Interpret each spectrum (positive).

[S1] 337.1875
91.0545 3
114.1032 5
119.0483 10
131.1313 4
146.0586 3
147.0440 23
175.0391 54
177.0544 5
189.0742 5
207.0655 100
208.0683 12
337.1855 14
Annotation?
Sinapoylagmatine, COc1cc(C=CC(=O)NCCCCN=C(N)N)cc(OC)c1O or a close isomer (C16H24N4O4, [M+H]+). Likely class: Cinnamic acids and derivatives. Estimated probability 0.93. Eluted at 157 s.
Assigned peaks: m/z 114.1032 C5H12N3+; m/z 119.0483 C8H7O+; m/z 147.0440 C9H7O2+ loss of C7H18N4O2; m/z 175.0391 C10H7O3+ loss of C6H18N4O; m/z 177.0544 C10H9O3+ loss of C6H16N4O; m/z 207.0655 C11H11O4+ loss of C5H14N4; m/z 337.1855 precursor
Possible structures for C16H24N4O4 [M+H]+ (probability): 33% Sinapoylagmatine, COc1cc(C=CC(=O)NCCCCN=C(N)N)cc(OC)c1O; 67% other

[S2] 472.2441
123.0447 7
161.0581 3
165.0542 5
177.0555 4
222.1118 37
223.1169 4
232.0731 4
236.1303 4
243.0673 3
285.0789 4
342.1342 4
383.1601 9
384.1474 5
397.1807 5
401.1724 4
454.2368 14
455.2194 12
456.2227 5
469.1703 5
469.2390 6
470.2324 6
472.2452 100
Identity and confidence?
Likely formula C25H33N3O6 ([M+H]+, ion C25H34N3O6+). Estimated probability 0.90. Eluted at 196 s.
Assigned peaks: m/z 123.0447 C7H7O2+; m/z 165.0542 C9H9O3+; m/z 177.0555 C10H9O3+; m/z 222.1118 C12H16NO3+; m/z 232.0731 C13H12O4+•; m/z 342.1342 C19H20NO5+ loss of C6H14N2O; m/z 383.1601 C21H23N2O5+ loss of C4H11NO; m/z 401.1724 C21H25N2O6+ loss of C4H9N; m/z 455.2194 C25H31N2O6+ loss of NH3; m/z 472.2452 precursor

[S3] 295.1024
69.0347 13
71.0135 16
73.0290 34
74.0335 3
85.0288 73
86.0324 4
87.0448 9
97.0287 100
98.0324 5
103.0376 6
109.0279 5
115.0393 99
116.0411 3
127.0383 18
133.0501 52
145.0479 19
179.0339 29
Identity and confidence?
The ion is C11H19O9+. Estimated probability 1.00. Eluted at 238 s.
Assigned peaks: m/z 71.0135 C3H3O2+; m/z 73.0290 C3H5O2+; m/z 85.0288 C4H5O2+; m/z 87.0448 C4H7O2+; m/z 97.0287 C5H5O2+ loss of C6H14O7; m/z 109.0279 C6H5O2+ loss of C5H14O7; m/z 115.0393 C5H7O3+ loss of C6H12O6; m/z 127.0383 C6H7O3+ loss of C5H12O6; m/z 133.0501 C5H9O4+ loss of C6H10O5; m/z 179.0339 C9H7O4+ loss of C2H12O5

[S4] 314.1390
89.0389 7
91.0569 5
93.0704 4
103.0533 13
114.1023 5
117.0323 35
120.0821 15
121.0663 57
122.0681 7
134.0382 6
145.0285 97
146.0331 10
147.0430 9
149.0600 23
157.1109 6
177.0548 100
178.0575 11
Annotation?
Level 2: feruloyltyramine | C18H19NO4 | [M+H]+ | COc1cc(C=CC(=O)NCCc2ccc(O)cc2)ccc1O. (Benzenoids / Phenols). Eluted at 220 s.
Assigned peaks: m/z 89.0389 C7H5+; m/z 93.0704 C7H9+; m/z 103.0533 C8H7+; m/z 145.0285 C9H5O2+ loss of C9H15NO2; m/z 149.0600 C9H9O2+ from *C=Cc1ccc(O)c(OC)c1; m/z 177.0548 C10H9O3+ feruloyl acylium

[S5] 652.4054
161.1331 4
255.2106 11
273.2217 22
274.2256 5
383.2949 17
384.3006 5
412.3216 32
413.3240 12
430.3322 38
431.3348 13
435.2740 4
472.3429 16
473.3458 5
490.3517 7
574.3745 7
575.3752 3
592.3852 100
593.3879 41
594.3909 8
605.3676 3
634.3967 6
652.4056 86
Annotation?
Likely formula C35H57NO10 ([M+H]+, ion C35H58NO10+). Likely class: Steroids and steroid derivatives. Estimated probability 0.95. Eluted at 240 s.
Assigned peaks: m/z 255.2106 C19H27+; m/z 273.2217 C19H29O+; m/z 383.2949 C26H39O2+; m/z 412.3216 C27H42NO2+; m/z 430.3322 C27H44NO3+; m/z 435.2740 C25H39O6+; m/z 472.3429 C29H46NO4+ loss of C6H12O6; m/z 490.3517 C29H48NO5+ loss of C6H10O5; m/z 574.3745 C33H52NO7+ loss of C2H6O3; m/z 592.3852 C33H54NO8+ loss of C2H4O2; m/z 634.3967 C35H56NO9+ loss of H2O; m/z 652.4056 precursor
Possible structures for C35H57NO10 [M+H]+ (probability): 15% CC(=O)OC1CC(CO)CNC12OC1CC3C4CCC5CC(OC6OC(CO)C(O)C(O)C6O)CCC5(C)C4CCC3(C)C1C2C (in silico); 85% other

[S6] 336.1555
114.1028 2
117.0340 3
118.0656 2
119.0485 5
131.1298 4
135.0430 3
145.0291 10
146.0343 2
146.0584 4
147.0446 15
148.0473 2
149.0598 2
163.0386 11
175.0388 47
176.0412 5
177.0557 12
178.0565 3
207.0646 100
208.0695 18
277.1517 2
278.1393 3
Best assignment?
No confident match or formula. Eluted at 196 s.

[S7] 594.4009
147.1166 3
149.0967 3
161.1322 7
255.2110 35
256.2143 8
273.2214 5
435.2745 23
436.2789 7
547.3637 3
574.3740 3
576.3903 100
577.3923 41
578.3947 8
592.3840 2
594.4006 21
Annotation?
Likely formula C33H55NO8 ([M+H]+, ion C33H56NO8+). Likely class: Steroids and steroid derivatives. Estimated probability 0.94. Eluted at 242 s.
Assigned peaks: m/z 161.1322 C12H17+; m/z 255.2110 C19H27+; m/z 273.2214 C19H29O+; m/z 435.2745 C25H39O6+ loss of C8H17NO2; m/z 576.3903 C33H54NO7+ loss of H2O; m/z 594.4006 precursor
Possible structures for C33H55NO8 [M+H]+ (probability): 18% CC1CNC2(OC3CC4C5CCC6CC(OC7OC(CO)C(O)C(O)C7O)CCC6(C)C5CCC4(C)C3C2C)C(O)C1 (in silico); 82% other

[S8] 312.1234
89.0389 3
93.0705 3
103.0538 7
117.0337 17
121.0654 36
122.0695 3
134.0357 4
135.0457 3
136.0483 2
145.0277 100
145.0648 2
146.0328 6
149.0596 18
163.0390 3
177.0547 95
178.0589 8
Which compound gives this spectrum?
The ion is C18H18NO4+. Estimated probability 1.00. Eluted at 217 s.
Assigned peaks: m/z 103.0538 C8H7+; m/z 117.0337 C8H5O+ loss of C10H13NO3; m/z 121.0654 C8H9O+ loss of C10H9NO3; m/z 145.0277 C9H5O2+ loss of C9H13NO2; m/z 149.0596 C9H9O2+ loss of C9H9NO2; m/z 177.0547 C10H9O3+ loss of C8H9NO

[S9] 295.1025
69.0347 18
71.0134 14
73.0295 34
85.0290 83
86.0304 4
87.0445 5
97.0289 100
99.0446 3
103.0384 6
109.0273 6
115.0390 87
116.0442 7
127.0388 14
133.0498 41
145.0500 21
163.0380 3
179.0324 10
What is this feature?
The ion is C11H19O9+. Estimated probability 1.00. Eluted at 243 s.
Assigned peaks: m/z 71.0134 C3H3O2+; m/z 85.0290 C4H5O2+; m/z 87.0445 C4H7O2+; m/z 97.0289 C5H5O2+ loss of C6H14O7; m/z 103.0384 C4H7O3+ loss of C7H12O6; m/z 115.0390 C5H7O3+ loss of C6H12O6; m/z 127.0388 C6H7O3+ loss of C5H12O6; m/z 133.0498 C5H9O4+ loss of C6H10O5; m/z 145.0500 C6H9O4+ loss of C5H10O5

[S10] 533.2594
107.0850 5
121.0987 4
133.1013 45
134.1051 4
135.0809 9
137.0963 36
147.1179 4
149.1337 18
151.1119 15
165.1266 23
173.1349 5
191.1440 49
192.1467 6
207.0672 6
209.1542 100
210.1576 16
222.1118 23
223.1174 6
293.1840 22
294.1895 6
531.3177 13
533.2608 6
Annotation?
Likely formula C25H40O12 ([M+H]+, ion C25H41O12+). Likely class: Fatty Acyls. Estimated probability 0.97. Eluted at 221 s.
Assigned peaks: m/z 107.0850 C8H11+; m/z 133.1013 C10H13+; m/z 135.0809 C9H11O+; m/z 137.0963 C9H13O+; m/z 151.1119 C10H15O+; m/z 165.1266 C11H17O+; m/z 191.1440 C13H19O+; m/z 209.1542 C13H21O2+; m/z 533.2608 precursor

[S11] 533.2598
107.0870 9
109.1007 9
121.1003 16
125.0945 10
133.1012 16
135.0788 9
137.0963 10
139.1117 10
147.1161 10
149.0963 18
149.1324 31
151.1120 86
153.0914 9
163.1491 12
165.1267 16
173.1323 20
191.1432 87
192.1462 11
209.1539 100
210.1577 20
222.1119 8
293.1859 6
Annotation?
Likely formula C25H40O12 ([M+H]+, ion C25H41O12+). Estimated probability 0.84. Eluted at 226 s.
Assigned peaks: m/z 109.1007 C8H13+; m/z 121.1003 C9H13+; m/z 133.1012 C10H13+; m/z 137.0963 C9H13O+; m/z 139.1117 C9H15O+; m/z 147.1161 C11H15+; m/z 149.0963 C10H13O+; m/z 149.1324 C11H17+; m/z 151.1120 C10H15O+; m/z 153.0914 C9H13O2+; m/z 163.1491 C12H19+; m/z 165.1267 C11H17O+; m/z 173.1323 C13H17+; m/z 191.1432 C13H19O+; m/z 209.1539 C13H21O2+

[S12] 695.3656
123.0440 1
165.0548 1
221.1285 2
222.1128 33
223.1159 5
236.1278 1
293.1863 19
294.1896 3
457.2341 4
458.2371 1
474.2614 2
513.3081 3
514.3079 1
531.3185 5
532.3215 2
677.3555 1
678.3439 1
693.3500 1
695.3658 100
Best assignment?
Likely formula C37H50N4O9 ([M+H]+, ion C37H51N4O9+). Likely class: Phenols. Estimated probability 0.99. Eluted at 222 s.
Assigned peaks: m/z 221.1285 C12H17N2O2+; m/z 222.1128 C12H16NO3+; m/z 293.1863 C16H25N2O3+; m/z 457.2341 C25H33N2O6+; m/z 513.3081 C28H41N4O5+ loss of C9H10O4; m/z 531.3185 C28H43N4O6+ loss of C9H8O3; m/z 695.3658 precursor
Possible structures for C37H50N4O9 [M+H]+ (probability): 19% NCCCN(CCCCN(CCCNC(=O)CCc1ccc(O)c(O)c1)C(=O)CCc1ccc(O)c(O)c1)C(=O)CCc1ccc(O)c(O)c1; 19% O=C(CCc1ccc(O)c(O)c1)NCCCNCCCCN(CCCNC(=O)CCc1ccc(O)c(O)c1)C(=O)CCc1ccc(O)c(O)c1 (in silico); 62% other

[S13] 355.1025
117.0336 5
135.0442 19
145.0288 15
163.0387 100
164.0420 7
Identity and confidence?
[M+H]+ of Chlorogenic Acid (C16H18O9); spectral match. O=C(C=Cc1ccc(O)c(O)c1)OC1CC(O)(C(=O)O)CC(O)C1O Alternative with the same formula: Cryptochlorogenic acid (O=C(C=Cc1ccc(O)c(O)c1)OC1C(O)CC(O)(C(=O)O)CC1O). Belongs to Organic oxygen compounds > Organooxygen compounds. Eluted at 179 s.
Assigned peaks: m/z 117.0336 C8H5O+; m/z 135.0442 C8H7O2+; m/z 145.0288 C9H5O2+; m/z 163.0387 C9H7O3+ loss of C7H12O6

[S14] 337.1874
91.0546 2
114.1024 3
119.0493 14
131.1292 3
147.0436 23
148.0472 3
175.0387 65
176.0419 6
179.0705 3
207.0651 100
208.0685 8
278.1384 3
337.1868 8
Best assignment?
Sinapoylagmatine, COc1cc(C=CC(=O)NCCCCN=C(N)N)cc(OC)c1O or a close isomer (C16H24N4O4, [M+H]+). Likely class: Cinnamic acids and derivatives. Estimated probability 0.93. Eluted at 199 s.
Assigned peaks: m/z 119.0493 C8H7O+; m/z 147.0436 C9H7O2+ loss of C7H18N4O2; m/z 175.0387 C10H7O3+ loss of C6H18N4O; m/z 207.0651 C11H11O4+ loss of C5H14N4; m/z 337.1868 precursor
Possible structures for C16H24N4O4 [M+H]+ (probability): 44% Sinapoylagmatine, COc1cc(C=CC(=O)NCCCCN=C(N)N)cc(OC)c1O; 56% other

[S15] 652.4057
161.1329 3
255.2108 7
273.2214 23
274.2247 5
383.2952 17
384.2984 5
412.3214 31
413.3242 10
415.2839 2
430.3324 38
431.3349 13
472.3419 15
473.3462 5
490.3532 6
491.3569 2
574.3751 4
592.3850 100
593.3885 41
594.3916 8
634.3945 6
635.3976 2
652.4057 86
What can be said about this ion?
Likely formula C35H57NO10 ([M+H]+, ion C35H58NO10+). Likely class: Steroids and steroid derivatives. Estimated probability 0.95. Eluted at 241 s.
Assigned peaks: m/z 255.2108 C19H27+; m/z 273.2214 C19H29O+; m/z 383.2952 C26H39O2+; m/z 412.3214 C27H42NO2+; m/z 430.3324 C27H44NO3+; m/z 472.3419 C29H46NO4+ loss of C6H12O6; m/z 490.3532 C29H48NO5+ loss of C6H10O5; m/z 592.3850 C33H54NO8+ loss of C2H4O2; m/z 634.3945 C35H56NO9+ loss of H2O; m/z 652.4057 precursor
Possible structures for C35H57NO10 [M+H]+ (probability): 15% CC(=O)OC1CC(CO)CNC12OC1CC3C4CCC5CC(OC6OC(CO)C(O)C(O)C6O)CCC5(C)C4CCC3(C)C1C2C (in silico); 85% other

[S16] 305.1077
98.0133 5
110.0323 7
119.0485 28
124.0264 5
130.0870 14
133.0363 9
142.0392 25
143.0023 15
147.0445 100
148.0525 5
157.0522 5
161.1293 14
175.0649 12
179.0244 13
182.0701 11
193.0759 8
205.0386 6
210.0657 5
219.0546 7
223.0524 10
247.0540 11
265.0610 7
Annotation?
No confident match or formula. Eluted at 182 s.

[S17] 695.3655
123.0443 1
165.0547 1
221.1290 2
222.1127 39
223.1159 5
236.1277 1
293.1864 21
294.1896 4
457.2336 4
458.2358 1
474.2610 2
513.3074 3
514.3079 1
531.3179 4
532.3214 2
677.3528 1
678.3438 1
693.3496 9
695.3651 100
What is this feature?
Likely formula C37H50N4O9 ([M+H]+, ion C37H51N4O9+). Likely class: Phenols. Estimated probability 0.99. Eluted at 223 s.
Assigned peaks: m/z 221.1290 C12H17N2O2+; m/z 222.1127 C12H16NO3+; m/z 293.1864 C16H25N2O3+; m/z 457.2336 C25H33N2O6+; m/z 474.2610 C25H36N3O6+; m/z 531.3179 C28H43N4O6+ loss of C9H8O3; m/z 695.3651 precursor
Possible structures for C37H50N4O9 [M+H]+ (probability): 19% NCCCN(CCCCN(CCCNC(=O)CCc1ccc(O)c(O)c1)C(=O)CCc1ccc(O)c(O)c1)C(=O)CCc1ccc(O)c(O)c1; 19% O=C(CCc1ccc(O)c(O)c1)NCCCNCCCCN(CCCNC(=O)CCc1ccc(O)c(O)c1)C(=O)CCc1ccc(O)c(O)c1 (in silico); 62% other

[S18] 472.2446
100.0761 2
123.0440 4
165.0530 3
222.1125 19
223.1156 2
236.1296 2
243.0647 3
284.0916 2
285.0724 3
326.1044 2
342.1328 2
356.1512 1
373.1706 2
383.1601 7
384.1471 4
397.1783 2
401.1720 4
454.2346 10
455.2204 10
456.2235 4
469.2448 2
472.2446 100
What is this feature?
Likely formula C25H33N3O6 ([M+H]+, ion C25H34N3O6+). Estimated probability 0.92. Eluted at 194 s.
Assigned peaks: m/z 100.0761 C5H10NO+; m/z 123.0440 C7H7O2+; m/z 165.0530 C7H7N3O2+•; m/z 222.1125 C12H16NO3+; m/z 243.0647 C14H11O4+; m/z 284.0916 C16H14NO4+ loss of C9H20N2O2; m/z 342.1328 C19H20NO5+ loss of C6H14N2O; m/z 383.1601 C21H23N2O5+ loss of C4H11NO; m/z 401.1720 C21H25N2O6+ loss of C4H9N; m/z 454.2346 C25H32N3O5+ loss of H2O; m/z 472.2446 precursor

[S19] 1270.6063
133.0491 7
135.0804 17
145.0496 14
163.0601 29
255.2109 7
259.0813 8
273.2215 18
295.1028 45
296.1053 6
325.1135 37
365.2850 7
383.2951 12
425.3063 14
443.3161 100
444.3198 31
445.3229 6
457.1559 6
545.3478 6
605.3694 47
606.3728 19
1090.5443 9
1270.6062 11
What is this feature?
The ion is C58H96NO29+. Likely class: Steroids and steroid derivatives. Estimated probability 0.95. Eluted at 227 s.
Assigned peaks: m/z 133.0491 C5H9O4+; m/z 135.0804 C9H11O+; m/z 145.0496 C6H9O4+; m/z 163.0601 C6H11O5+; m/z 255.2109 C19H27+; m/z 259.0813 C11H15O7+; m/z 273.2215 C19H29O+; m/z 295.1028 C11H19O9+; m/z 325.1135 C12H21O10+; m/z 365.2850 C26H37O+; m/z 383.2951 C26H39O2+; m/z 425.3063 C28H41O3+; m/z 443.3161 C28H43O4+; m/z 457.1559 C17H29O14+; m/z 1090.5443 C52H84NO23+ loss of C6H12O6; m/z 1270.6062 precursor
Possible structures for C58H95NO29 [M+H]+ (probability): 30% Esculeoside A, CC(=O)OC1CC(COC2OC(CO)C(O)C(O)C2O)CNC12OC1CC3C4CCC5CC(OC6OC(CO)C(OC7OC(CO)C(O)C(OC8OCC(O)C(O)C8O)C7OC7OC(CO)C(O)C(O)C7O)C(O)C6O)CCC5(C)C4CCC3(C)C1C2C; 4% CC(=O)OC1C(OC2OC(CO)C(O)C(O)C2O)C(C)CNC12OC1CC3C4CCC5CC(OC6OC(CO)C(OC7OC(CO)C(O)C(OC8OCC(O)C(O)C8O)C7OC7OC(CO)C(O)C(O)C7O)C(O)C6O)CCC5(C)C4CCC3(C)C1C2C; 66% other

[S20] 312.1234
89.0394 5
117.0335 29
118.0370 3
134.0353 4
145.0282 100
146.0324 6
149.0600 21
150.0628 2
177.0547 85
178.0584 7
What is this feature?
The ion is C18H18NO4+. Estimated probability 1.00. Eluted at 231 s.
Assigned peaks: m/z 89.0394 C7H5+; m/z 117.0335 C8H5O+ loss of C10H13NO3; m/z 145.0282 C9H5O2+ loss of C9H13NO2; m/z 149.0600 C9H9O2+ loss of C9H9NO2; m/z 177.0547 C10H9O3+ loss of C8H9NO

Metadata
Source given for the study: food metagenome
Mass spectrometer: maXis
This injection: method: C18 reversed-phase UHPLC, maXis Impact, positive mode; extract: ethanol; material: tomato
Project: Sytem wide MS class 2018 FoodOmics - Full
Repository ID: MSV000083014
